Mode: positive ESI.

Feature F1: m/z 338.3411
[(81.0699, 26) = C6H9+, (83.0856, 47) = C6H11+, (93.0700, 14) = C7H9+, (95.0855, 40) = C7H11+, (97.0650, 12) = C6H9O+, (97.1011, 48) = C7H13+, (100.0758, 13) = C5H10NO+, (107.0855, 14) = C8H11+, (109.1013, 16) = C8H13+, (111.0803, 12) = C7H11O+, (111.1168, 28) = C8H15+, (114.0916, 18) = C6H12NO+, (121.1010, 21) = C9H13+, (123.1169, 14) = C9H15+, (125.0961, 15) = C8H13O+, (135.1167, 25) = C10H15+, (149.1323, 20) = C11H17+, (163.1488, 13) = C12H19+, (299.0610, 45), (303.3041, 42) = C22H39+ (loss of H2O + NH3), (321.3153, 36) = C22H41O+ (loss of NH3), (338.3415, 100) = C22H44NO+ precursor]
Best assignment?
[M+H]+ of C22H43NO; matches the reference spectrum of NCCCCCCCCCCCCCCCC(=O)C1CCCCC1. The spectrum does not place double bonds or branches. RT = 747 s

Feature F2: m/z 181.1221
[(79.0543, 1), (81.0699, 2) = C6H9+, (91.0542, 1), (93.0699, 4) = C7H9+ (loss of C4H8O2), (95.0492, 2), (95.0855, 6) = C7H11+ (loss of C4H6O2), (107.0855, 9) = C8H11+ (loss of C3H6O2), (109.1013, 1) = C8H13+ (loss of C3H4O2), (119.0856, 1) = C9H11+ (loss of C2H6O2), (121.0648, 1), (121.1012, 7) = C9H13+ (loss of C2H4O2), (123.0804, 3) = C8H11O+ (loss of C3H6O), (125.0596, 2) = C7H9O2+ (loss of C4H8), (135.1168, 19) = C10H15+ (loss of CH2O2), (137.1325, 1) = C10H17+ (loss of CO2), (139.0388, 4), (139.0755, 4) = C8H11O2+ (loss of C3H6), (145.1011, 5) = C11H13+ (loss of 2 H2O), (153.1268, 1) = C10H17O+ (loss of CO), (163.1117, 18) = C11H15O+ (loss of H2O), (181.1223, 100) = C11H17O2+ precursor]
Identity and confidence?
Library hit: Dihydroactinidiolide; C11H16O2; [M+H]+; CC1(C)CCCC2(C)OC(=O)C=C12. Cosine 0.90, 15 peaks. RT = 473 s

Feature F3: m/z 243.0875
[(145.0763, 1), (170.0710, 1), (172.0870, 17) = C10H10N3+ (loss of C2HNO2), (174.1029, 1), (190.0974, 1), (197.1328, 1), (198.0661, 3) = C11H8N3O+ (loss of CH3NO), (200.0818, 4) = C11H10N3O+ (loss of HNCO), (216.0770, 17) = C11H10N3O2+ (loss of HCN), (218.0924, 1), (243.0876, 100) = C12H11N4O2+ precursor]
Annotation?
Putatively lumichrome (C12H10N4O2, [M+H]+): Cc1cc2nc3nc(O)nc(O)c3nc2cc1C. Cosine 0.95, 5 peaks. RT = 317 s

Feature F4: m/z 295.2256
[(79.0544, 6) = C6H7+, (81.0700, 9) = C6H9+, (91.0543, 4) = C7H7+, (93.0699, 11) = C7H9+, (95.0492, 7), (95.0855, 8) = C7H11+, (99.0805, 10) = C6H11O+, (105.0698, 4) = C8H9+, (107.0856, 6) = C8H11+, (109.1013, 7) = C8H13+, (119.0856, 4) = C9H11+, (121.1011, 8) = C9H13+, (133.1011, 5) = C10H13+, (135.1170, 5) = C10H15+, (137.0961, 6) = C9H13O+, (151.1117, 13) = C10H15O+, (161.1323, 4) = C12H17+, (163.1115, 4) = C11H15O+, (165.1274, 4) = C11H17O+, (179.1432, 4) = C12H19O+, (277.2156, 47) = C18H29O2+ (loss of H2O), (295.2253, 100) = C18H31O3+ precursor]
Identity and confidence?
Level 3: C18H30O3 | [M+H]+ | FA 18:3;O or isomer. RT = 489 s

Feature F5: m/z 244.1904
[(81.0700, 7) = C6H9+, (83.0856, 6) = C6H11+, (93.0698, 3), (95.0854, 7) = C7H11+, (97.0647, 2), (97.1011, 4) = C7H13+, (107.0854, 6) = C8H11+, (111.0804, 2) = C7H11O+, (121.1012, 5) = C9H13+, (124.1121, 3), (163.1481, 14) = C12H19+ (loss of CH7NO3), (173.1325, 4) = C13H17+ (loss of H9NO3), (180.1746, 30) = C12H22N+ (loss of CH2O2 + H2O), (181.1585, 6) = C12H21O+ (loss of CH5NO2), (198.1850, 5) = C12H24NO+ (loss of CH2O2), (208.1695, 6), (226.1802, 100) = C13H24NO2+ (loss of H2O)]
Which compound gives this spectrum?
N-Undecanoylglycine, C13H25NO3, [M+H]+, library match (level 2). SMILES CCCCCCCCCCC(=O)NCC(=O)O Branching and double-bond position are not determined by this spectrum. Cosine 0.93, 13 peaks. RT = 449 s

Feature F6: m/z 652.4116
[(87.0439, 14) = C4H7O2+, (89.0597, 100) = C4H9O2+, (131.0701, 9) = C6H11O3+, (133.0859, 69) = C6H13O3+, (175.0968, 3) = C8H15O4+, (177.1120, 15) = C8H17O4+, (635.3816, 4)]
Best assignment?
[M+NH4]+ of C28H58O15. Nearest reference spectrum HO-PEG14-OH, OCCOCCOCCOCCOCCOCCOCCOCCOCCOCCOCCOCCOCCOCCO; the fit is partial, so an isomer is as likely. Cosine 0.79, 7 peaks. RT = 286 s

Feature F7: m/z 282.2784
[(81.0700, 34) = C6H9+, (83.0856, 58) = C6H11+, (85.1013, 12) = C6H13+, (93.0699, 17) = C7H9+, (95.0855, 40) = C7H11+, (97.0648, 19) = C6H9O+, (97.1012, 60) = C7H13+, (100.0756, 22) = C5H10NO+, (107.0855, 19) = C8H11+, (109.1012, 25) = C8H13+, (111.0804, 19) = C7H11O+, (111.1168, 29) = C8H15+, (114.0913, 23) = C6H12NO+, (121.1012, 30) = C9H13+, (125.0961, 12) = C8H13O+, (128.1070, 13) = C7H14NO+, (135.1168, 35) = C10H15+, (149.1325, 23) = C11H17+, (163.1481, 15), (247.2418, 45) = C18H31+ (loss of H2O + NH3), (265.2523, 37) = C18H33O+ (loss of NH3), (282.2785, 100) = C18H36NO+ precursor]
Which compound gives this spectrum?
Lipid FA 18:1 amide (C18H35NO, [M+H]+), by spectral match. RT = 672 s

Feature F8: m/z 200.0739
[(91.0542, 57) = C7H7+ (piece *c1ccccc1C), (95.0491, 2) = C6H7O+, (107.0492, 5), (109.0648, 92) = C7H9O+ (loss of C2H5NOS), (119.0604, 39), (124.0519, 3), (128.9507, 10), (135.9452, 3), (146.9615, 6), (155.0162, 100) = C7H7O2S+ (loss of C2H7N), (158.9613, 3), (182.0969, 3), (200.0733, 7) = C9H14NO2S+ precursor]
Annotation?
Putatively N-Ethyl-o-toluenesulfonamide (C9H13NO2S, [M+H]+): CCNS(=O)(=O)c1ccccc1C. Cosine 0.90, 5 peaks. RT = 429 s

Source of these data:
Source given for the study: environmental samples
Acquired on: Q Exactive
Study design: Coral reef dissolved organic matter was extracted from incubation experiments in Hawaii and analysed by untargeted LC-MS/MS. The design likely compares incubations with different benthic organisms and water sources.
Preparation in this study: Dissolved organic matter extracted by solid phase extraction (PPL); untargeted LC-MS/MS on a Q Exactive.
Setting: coral reef incubation experiment
Extract: solid phase extraction PPL
Material: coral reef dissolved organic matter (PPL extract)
Study: Coral reef DOM - REACTOME Hawaii 2017
Keywords: Coral, Incubation, Marine DOM
Accession: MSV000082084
